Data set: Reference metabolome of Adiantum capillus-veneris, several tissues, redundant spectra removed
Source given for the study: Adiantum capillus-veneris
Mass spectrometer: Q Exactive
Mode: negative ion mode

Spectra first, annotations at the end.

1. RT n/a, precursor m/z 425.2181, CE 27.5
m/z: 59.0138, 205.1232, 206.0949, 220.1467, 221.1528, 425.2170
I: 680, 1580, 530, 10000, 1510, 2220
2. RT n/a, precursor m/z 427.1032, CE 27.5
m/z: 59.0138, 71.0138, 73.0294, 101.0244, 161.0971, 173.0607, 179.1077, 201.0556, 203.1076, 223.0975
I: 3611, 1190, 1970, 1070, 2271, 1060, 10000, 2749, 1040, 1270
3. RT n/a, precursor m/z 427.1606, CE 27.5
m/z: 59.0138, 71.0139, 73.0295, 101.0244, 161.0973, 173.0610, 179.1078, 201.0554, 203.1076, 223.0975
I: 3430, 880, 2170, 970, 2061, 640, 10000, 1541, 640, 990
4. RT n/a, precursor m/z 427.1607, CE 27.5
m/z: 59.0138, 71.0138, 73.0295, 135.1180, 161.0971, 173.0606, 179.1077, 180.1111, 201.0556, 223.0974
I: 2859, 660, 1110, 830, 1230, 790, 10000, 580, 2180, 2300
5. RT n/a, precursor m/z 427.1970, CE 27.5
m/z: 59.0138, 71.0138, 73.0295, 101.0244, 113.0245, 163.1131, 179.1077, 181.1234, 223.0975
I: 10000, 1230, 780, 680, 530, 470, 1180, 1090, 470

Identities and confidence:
1 (425.2181): C22H33O8-; most likely C22H34O8 as [M-H]-. No structure assigned. Likely class: Organooxygen compounds.
Annotated peaks: 425.2170 = C22H33O8- (precursor); 220.1467 = C14H20O2-•; 205.1232 = C13H17O2-; 59.0138 = C2H3O2-
2 (427.1032): C22H19O9- fits the precursor and fragments; [M-H]- of C22H20O9. Structure not assigned.
Annotated peaks: 201.0556 = C12H9O3-; 173.0607 = C11H9O2-; 161.0971 = C11H13O-; 101.0244 = C4H5O3-; 73.0294 = C3H5O2-; 71.0138 = C3H3O2-; 59.0138 = C2H3O2-
3 (427.1606): C20H27O10-; most likely C20H28O10 as [M-H]-. No structure assigned.
Annotated peaks: 223.0975 = C12H15O4-; 203.1076 = C13H15O2-; 201.0554 = C12H9O3-; 179.1078 = C11H15O2-; 173.0610 = C11H9O2-; 161.0973 = C11H13O-; 101.0244 = C4H5O3-; 73.0295 = C3H5O2-; 71.0139 = C3H3O2-; 59.0138 = C2H3O2-
4 (427.1607): C20H27O10-; most likely C20H28O10 as [M-H]-. No structure assigned.
Annotated peaks: 223.0974 = C12H15O4-; 201.0556 = C12H9O3-; 179.1077 = C11H15O2-; 173.0606 = C11H9O2-; 161.0971 = C11H13O-; 135.1180 = C10H15-; 73.0295 = C3H5O2-; 71.0138 = C3H3O2-; 59.0138 = C2H3O2-
5 (427.1970): C21H31O9-; most likely C21H32O9 as [M-H]-. No structure assigned. Likely class: Prenol lipids.
Annotated peaks: 223.0975 = C12H15O4-; 181.1234 = C11H17O2-; 179.1077 = C11H15O2-; 163.1131 = C11H15O-; 113.0245 = C5H5O3-; 101.0244 = C4H5O3-; 73.0295 = C3H5O2-; 71.0138 = C3H3O2-; 59.0138 = C2H3O2-
